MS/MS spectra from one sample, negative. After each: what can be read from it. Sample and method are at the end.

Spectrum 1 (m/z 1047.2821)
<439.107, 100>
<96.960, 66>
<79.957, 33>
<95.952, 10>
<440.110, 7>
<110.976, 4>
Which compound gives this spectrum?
Unassigned. CE 27.5.

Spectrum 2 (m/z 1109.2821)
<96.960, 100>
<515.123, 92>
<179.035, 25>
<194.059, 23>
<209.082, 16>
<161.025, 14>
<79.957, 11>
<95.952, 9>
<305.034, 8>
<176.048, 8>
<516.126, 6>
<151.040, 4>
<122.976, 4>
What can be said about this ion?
Unassigned. CE 27.5.

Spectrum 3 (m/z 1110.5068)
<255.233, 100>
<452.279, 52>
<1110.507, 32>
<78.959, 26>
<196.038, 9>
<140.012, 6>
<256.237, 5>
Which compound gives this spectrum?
Unknown. CE 27.5.

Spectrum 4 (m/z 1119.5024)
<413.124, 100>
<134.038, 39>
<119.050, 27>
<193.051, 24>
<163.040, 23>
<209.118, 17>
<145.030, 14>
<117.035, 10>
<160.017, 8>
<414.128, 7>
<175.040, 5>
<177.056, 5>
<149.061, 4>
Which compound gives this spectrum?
No annotation. CE 27.5.

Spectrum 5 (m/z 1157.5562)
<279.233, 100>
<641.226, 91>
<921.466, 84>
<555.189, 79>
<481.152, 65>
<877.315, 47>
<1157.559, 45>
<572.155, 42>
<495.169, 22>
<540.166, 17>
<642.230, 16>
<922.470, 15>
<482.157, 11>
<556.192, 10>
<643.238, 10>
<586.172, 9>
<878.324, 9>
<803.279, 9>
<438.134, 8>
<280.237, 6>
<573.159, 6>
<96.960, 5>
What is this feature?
No confident match or formula. CE 27.5.

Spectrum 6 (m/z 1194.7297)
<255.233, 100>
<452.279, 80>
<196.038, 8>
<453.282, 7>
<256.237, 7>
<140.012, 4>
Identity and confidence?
Not annotated. CE 27.5.

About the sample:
Species named by the depositors: Juncus setchuensis
Mass spectrometer: Q Exactive
Project: Reference metabolome of Juncus setchuensis, several tissues, redundant spectra removed
